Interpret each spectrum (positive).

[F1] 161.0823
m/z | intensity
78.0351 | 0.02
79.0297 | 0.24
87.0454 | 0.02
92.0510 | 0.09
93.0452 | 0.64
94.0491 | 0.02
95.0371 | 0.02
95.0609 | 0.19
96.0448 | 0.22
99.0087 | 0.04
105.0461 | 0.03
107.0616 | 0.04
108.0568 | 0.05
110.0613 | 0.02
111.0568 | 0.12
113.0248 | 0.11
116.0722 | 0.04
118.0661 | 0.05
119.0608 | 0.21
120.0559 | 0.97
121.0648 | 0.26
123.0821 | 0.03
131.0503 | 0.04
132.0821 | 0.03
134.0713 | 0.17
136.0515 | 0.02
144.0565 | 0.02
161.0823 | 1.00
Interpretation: The ion is C8H9N4+. Estimated probability 1.00. Observed at 0.2 min.
Peak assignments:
161.0823 precursor
134.0713 C7H8N3+
120.0559 C6H6N3+
119.0608 C7H7N2+
108.0568 C5H6N3+
107.0616 C6H7N2+
95.0609 C5H7N2+
93.0452 C5H5N2+
79.0297 C4H3N2+

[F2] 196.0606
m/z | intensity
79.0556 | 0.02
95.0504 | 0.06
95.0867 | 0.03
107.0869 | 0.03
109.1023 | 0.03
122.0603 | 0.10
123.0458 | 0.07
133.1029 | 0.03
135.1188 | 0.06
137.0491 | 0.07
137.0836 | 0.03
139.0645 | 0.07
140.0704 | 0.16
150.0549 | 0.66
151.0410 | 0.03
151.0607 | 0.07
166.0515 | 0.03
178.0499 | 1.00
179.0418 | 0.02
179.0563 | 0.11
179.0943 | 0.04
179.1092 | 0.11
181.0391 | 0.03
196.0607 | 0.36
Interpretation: C9H10NO4+; most likely C9H9NO4 as [M+H]+. No structure assigned. Estimated probability 0.92. Observed at 0.3 min.
Peak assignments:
196.0607 precursor
178.0499 C9H8NO3+
150.0549 C8H8NO2+
140.0704 C7H10NO2+
122.0603 C7H8NO+
Possible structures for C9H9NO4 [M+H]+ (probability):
2-Hydroxy-7-methoxy-2H-1,4-benzoxazin-3(4H)-one, COc1ccc2c(c1)OC(O)C(=O)N2 37%
not listed 63%

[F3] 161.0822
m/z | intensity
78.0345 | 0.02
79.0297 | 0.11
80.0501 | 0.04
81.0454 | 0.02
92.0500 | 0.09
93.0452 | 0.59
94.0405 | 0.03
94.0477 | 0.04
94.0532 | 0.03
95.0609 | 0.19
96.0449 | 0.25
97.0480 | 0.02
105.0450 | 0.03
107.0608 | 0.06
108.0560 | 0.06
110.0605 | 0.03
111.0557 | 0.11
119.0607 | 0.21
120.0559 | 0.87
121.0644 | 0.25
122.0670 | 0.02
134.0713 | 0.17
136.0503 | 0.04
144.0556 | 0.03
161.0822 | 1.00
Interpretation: The ion is C8H9N4+. Estimated probability 1.00. Observed at 0.4 min.
Peak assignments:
161.0822 precursor
134.0713 C7H8N3+
121.0644 C6H7N3+•
120.0559 C6H6N3+
119.0607 C7H7N2+
108.0560 C5H6N3+
107.0608 C6H7N2+
95.0609 C5H7N2+
93.0452 C5H5N2+
92.0500 C6H6N+
80.0501 C5H6N+
79.0297 C4H3N2+

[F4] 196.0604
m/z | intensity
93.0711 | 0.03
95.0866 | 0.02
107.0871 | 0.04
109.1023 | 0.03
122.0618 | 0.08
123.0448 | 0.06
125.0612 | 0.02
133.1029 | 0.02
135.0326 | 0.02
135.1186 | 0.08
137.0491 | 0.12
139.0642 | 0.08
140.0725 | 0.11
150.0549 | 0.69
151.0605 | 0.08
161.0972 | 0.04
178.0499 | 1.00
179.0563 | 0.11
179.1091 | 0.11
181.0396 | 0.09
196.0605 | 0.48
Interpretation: C9H10NO4+; most likely C9H9NO4 as [M+H]+. No structure assigned. Estimated probability 0.92. Observed at 0.4 min.
Peak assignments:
196.0605 precursor
178.0499 C9H8NO3+
150.0549 C8H8NO2+
123.0448 C7H7O2+
Possible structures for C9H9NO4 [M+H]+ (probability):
2-Hydroxy-7-methoxy-2H-1,4-benzoxazin-3(4H)-one, COc1ccc2c(c1)OC(O)C(=O)N2 37%
not listed 63%

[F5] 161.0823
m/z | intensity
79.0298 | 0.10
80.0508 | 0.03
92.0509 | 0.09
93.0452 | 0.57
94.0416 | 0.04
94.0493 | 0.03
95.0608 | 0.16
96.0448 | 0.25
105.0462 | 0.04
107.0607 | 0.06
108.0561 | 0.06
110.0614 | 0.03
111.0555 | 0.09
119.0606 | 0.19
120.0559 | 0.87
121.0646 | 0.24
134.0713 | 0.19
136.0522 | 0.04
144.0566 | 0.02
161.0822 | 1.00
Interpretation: The ion is C8H9N4+. Estimated probability 1.00. Observed at 0.5 min.
Peak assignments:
161.0822 precursor
134.0713 C7H8N3+
121.0646 C6H7N3+•
120.0559 C6H6N3+
119.0606 C7H7N2+
108.0561 C5H6N3+
107.0607 C6H7N2+
95.0608 C5H7N2+
93.0452 C5H5N2+
79.0298 C4H3N2+

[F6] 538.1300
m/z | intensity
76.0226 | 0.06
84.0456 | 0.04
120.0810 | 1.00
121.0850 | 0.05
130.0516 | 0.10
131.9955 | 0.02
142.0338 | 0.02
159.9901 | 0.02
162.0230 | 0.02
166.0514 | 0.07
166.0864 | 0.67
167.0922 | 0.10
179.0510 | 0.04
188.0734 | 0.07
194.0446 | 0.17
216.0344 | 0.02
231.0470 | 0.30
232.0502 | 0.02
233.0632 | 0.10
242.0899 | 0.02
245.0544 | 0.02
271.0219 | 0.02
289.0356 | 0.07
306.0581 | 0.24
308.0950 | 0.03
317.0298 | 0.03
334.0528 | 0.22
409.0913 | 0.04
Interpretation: Unassigned. Observed at 0.6 min.

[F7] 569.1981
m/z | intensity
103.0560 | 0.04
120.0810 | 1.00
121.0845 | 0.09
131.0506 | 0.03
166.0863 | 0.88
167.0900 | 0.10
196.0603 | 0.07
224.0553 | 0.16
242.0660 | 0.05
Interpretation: Unknown. Observed at 0.6 min.

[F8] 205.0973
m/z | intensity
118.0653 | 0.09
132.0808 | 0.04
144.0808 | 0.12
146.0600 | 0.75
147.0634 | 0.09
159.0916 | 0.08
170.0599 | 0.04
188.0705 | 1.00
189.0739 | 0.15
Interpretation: Putatively Tryptophan (C11H12N2O2, [M+H]+): NC(Cc1c[nH]c2ccccc12)C(=O)O Ambiguous: O=C(O)CNCc1c[nH]c2ccccc12 fits too. Belongs to Organoheterocyclic compounds / Indoles and derivatives. Observed at 0.6 min.
Peak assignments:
188.0705 C11H10NO2+
170.0599 C11H8NO+
159.0916 C10H11N2+
146.0600 C9H8NO+
144.0808 C10H10N+
132.0808 C9H10N+
118.0653 C8H8N+

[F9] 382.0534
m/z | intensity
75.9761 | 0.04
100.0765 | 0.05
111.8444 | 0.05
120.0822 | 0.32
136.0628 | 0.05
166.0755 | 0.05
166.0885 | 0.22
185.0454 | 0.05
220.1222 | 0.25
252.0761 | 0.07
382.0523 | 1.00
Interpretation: No confident match or formula. Observed at 0.6 min.

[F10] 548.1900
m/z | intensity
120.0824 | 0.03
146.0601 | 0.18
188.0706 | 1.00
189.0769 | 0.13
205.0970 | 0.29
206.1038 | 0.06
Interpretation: Not annotated. Observed at 0.7 min.

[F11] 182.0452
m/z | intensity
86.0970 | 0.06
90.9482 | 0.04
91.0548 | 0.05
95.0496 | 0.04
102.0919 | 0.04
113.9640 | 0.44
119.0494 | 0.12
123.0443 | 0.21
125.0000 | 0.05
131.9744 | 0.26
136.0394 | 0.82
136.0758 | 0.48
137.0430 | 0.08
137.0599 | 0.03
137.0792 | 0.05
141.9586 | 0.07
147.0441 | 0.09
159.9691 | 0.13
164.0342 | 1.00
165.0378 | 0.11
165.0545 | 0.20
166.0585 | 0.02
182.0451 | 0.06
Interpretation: C8H8NO4+; most likely C8H7NO4 as [M+H]+. No structure assigned. Estimated probability 0.98. Observed at 0.7 min.
Peak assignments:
182.0451 precursor
164.0342 C8H6NO3+
136.0394 C7H6NO2+
123.0443 C7H7O2+
91.0548 C7H7+
Possible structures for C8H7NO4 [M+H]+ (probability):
DIBOA, O=C1C(O)Oc2ccccc2N1O 17%
O=C1Nc2ccc(O)cc2OC1O 13%
not listed 70%

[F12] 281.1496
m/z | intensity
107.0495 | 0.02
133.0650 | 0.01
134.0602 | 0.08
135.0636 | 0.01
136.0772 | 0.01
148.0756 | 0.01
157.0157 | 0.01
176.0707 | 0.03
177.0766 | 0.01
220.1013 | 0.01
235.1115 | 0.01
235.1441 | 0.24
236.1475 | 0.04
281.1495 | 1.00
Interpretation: Ion formula probably C14H21N2O4+. Class: Carboxylic acids and derivatives. Estimated probability 0.90. Observed at 0.7 min.
Peak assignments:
281.1495 precursor
235.1441 C13H19N2O2+
176.0707 C10H10NO2+
148.0756 C9H10NO+
134.0602 C8H8NO+
133.0650 C9H9O+
107.0495 C7H7O+
Possible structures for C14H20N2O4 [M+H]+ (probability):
CCC(C)C(N=Cc1c(CO)cnc(C)c1O)C(=O)O 17%
Val-Tyr, CC(C)C(N)C(=O)NC(Cc1ccc(O)cc1)C(=O)O 3%
not listed 80%

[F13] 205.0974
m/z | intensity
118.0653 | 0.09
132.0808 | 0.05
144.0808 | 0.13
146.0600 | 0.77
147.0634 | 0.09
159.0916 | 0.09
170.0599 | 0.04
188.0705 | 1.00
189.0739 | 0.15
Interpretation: C11H12N2O2, seen as [M+H]+. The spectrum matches Tryptophan, NC(Cc1c[nH]c2ccccc12)C(=O)O (MSI level 2). The isomer O=C(O)CNCc1c[nH]c2ccccc12 fits about as well. Observed at 0.7 min.
Peak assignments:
188.0705 C11H10NO2+
170.0599 C11H8NO+
159.0916 C10H11N2+
146.0600 C9H8NO+
144.0808 C10H10N+
132.0808 C9H10N+
118.0653 C8H8N+

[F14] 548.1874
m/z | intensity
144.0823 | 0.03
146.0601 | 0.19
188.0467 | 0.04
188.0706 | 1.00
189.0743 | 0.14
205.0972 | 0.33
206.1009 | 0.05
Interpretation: Not annotated. Observed at 0.8 min.

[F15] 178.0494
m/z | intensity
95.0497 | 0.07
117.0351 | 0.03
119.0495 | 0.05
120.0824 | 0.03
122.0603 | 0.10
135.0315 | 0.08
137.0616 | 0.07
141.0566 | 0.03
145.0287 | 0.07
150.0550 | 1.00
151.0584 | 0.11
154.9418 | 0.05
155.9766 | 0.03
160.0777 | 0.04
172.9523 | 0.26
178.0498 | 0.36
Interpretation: The ion is C9H8NO3+. Estimated probability 0.96. Observed at 0.8 min.
Peak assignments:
178.0498 precursor
150.0550 C8H8NO2+
122.0603 C7H8NO+
119.0495 C8H7O+
95.0497 C6H7O+
Possible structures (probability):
5-Methoxyisatin, COc1ccc2c(c1)C(=O)C(=O)N2 as [M+H]+ 10%
2-Hydroxy-7-methoxy-2H-1,4-benzoxazin-3(4H)-one, COc1ccc2c(c1)OC(O)C(=O)N2 as [M+H-H2O]+ 3%
not listed 87%

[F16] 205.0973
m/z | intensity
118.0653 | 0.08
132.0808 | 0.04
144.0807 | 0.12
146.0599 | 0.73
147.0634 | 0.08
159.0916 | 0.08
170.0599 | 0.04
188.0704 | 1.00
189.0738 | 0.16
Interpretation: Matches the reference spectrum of Tryptophan. Formula C11H12N2O2, ion [M+H]+, structure NC(Cc1c[nH]c2ccccc12)C(=O)O. The spectrum does not separate it from O=C(O)CNCc1c[nH]c2ccccc12. Observed at 0.8 min.
Peak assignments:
188.0704 C11H10NO2+
170.0599 C11H8NO+
159.0916 C10H11N2+
146.0599 C9H8NO+
144.0807 C10H10N+
132.0808 C9H10N+
118.0653 C8H8N+

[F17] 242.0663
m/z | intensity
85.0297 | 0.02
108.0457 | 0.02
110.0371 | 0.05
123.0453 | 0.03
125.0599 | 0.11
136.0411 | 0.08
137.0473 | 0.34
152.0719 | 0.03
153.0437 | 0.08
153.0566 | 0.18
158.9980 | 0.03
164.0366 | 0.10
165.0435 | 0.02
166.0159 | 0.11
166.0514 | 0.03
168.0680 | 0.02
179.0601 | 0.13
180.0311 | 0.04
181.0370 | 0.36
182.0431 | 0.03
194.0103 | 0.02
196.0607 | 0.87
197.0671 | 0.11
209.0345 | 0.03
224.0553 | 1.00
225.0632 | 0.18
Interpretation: C10H12NO6+; most likely C10H11NO6 as [M+H]+. No structure assigned. Estimated probability 0.99. Observed at 0.9 min.
Peak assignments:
225.0632 C10H11NO5+•
224.0553 C10H10NO5+
196.0607 C9H10NO4+
181.0370 C8H7NO4+•
137.0473 C7H7NO2+•
125.0599 C7H9O2+
Possible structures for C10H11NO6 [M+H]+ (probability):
2,4-Dihydroxy-7,8-dimethoxy-2H-1,4-benzoxazin-3(4H)-one, COc1ccc2c(c1OC)OC(O)C(=O)N2O 15%
2,4-Dihydroxy-6,7-dimethoxy-2H-1,4-benzoxazin-3(4H)-one, COc1cc2c(cc1OC)N(O)C(=O)C(O)O2 8%
COc1cc(CC(=O)O)c([N+](=O)[O-])cc1OC 4%
not listed 73%

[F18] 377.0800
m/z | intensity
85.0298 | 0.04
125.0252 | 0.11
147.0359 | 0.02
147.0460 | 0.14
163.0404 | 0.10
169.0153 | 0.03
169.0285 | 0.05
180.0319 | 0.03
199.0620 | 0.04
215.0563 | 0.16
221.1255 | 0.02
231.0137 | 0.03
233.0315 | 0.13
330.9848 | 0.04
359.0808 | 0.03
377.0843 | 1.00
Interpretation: Unassigned. Observed at 0.9 min.

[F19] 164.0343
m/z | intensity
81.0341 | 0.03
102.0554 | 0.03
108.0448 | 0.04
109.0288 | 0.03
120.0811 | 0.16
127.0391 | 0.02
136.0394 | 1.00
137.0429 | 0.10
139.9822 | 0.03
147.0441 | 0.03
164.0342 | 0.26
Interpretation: The ion is C8H6NO3+. Estimated probability 0.99. Observed at 0.9 min.
Peak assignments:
164.0342 precursor
136.0394 C7H6NO2+
108.0448 C6H6NO+
Possible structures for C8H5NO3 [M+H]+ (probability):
6-hydroxy-1,3-benzoxazole-2-carbaldehyde, O=Cc1nc2ccc(O)cc2o1 24%
5-hydroxy-1,3-benzoxazole-2-carbaldehyde, O=Cc1nc2cc(O)ccc2o1 12%
not listed 64%

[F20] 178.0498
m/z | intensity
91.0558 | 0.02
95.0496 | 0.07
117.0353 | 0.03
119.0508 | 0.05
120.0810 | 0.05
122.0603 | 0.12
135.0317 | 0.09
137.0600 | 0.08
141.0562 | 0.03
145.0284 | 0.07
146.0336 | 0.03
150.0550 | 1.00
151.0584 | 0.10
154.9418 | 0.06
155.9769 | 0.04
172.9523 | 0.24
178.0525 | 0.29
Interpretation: The ion is C9H8NO3+. Estimated probability 0.96. Observed at 0.9 min.
Peak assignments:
178.0525 precursor
150.0550 C8H8NO2+
122.0603 C7H8NO+
95.0496 C6H7O+
Possible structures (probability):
5-Methoxyisatin, COc1ccc2c(c1)C(=O)C(=O)N2 as [M+H]+ 10%
2-Hydroxy-7-methoxy-2H-1,4-benzoxazin-3(4H)-one, COc1ccc2c(c1)OC(O)C(=O)N2 as [M+H-H2O]+ 3%
not listed 87%

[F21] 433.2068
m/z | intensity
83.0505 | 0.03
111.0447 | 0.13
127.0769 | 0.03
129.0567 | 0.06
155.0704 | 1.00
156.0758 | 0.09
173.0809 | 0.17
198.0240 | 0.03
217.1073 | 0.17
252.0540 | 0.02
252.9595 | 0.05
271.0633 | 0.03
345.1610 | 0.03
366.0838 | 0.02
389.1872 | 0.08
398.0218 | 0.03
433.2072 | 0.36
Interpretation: No confident match or formula. Observed at 1.0 min.

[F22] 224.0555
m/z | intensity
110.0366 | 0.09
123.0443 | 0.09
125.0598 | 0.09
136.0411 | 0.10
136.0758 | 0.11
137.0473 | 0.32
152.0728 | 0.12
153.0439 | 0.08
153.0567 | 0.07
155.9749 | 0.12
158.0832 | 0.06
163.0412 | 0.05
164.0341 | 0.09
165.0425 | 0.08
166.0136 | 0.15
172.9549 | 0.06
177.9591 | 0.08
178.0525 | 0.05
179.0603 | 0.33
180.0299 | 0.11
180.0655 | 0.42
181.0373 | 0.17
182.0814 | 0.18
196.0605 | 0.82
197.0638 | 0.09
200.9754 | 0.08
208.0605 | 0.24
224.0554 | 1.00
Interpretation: The ion is C10H10NO5+. Estimated probability 1.00. Observed at 1.0 min.
Peak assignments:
224.0554 precursor
196.0605 C9H10NO4+
181.0373 C8H7NO4+•
180.0655 C9H10NO3+
180.0299 C8H6NO4+
166.0136 C7H4NO4+
165.0425 C8H7NO3+•
164.0341 C8H6NO3+
137.0473 C7H7NO2+•
136.0758 C8H10NO+
125.0598 C7H9O2+
123.0443 C7H7O2+
110.0366 C6H6O2+•

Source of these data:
Organism: Zea mays
Acquired on: Q-Exactive
Study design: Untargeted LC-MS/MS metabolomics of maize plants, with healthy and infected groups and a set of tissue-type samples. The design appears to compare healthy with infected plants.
Health: healthy
Method: Q-Exactive LC-MS/MS
Data set: 3D-Maize I
Repository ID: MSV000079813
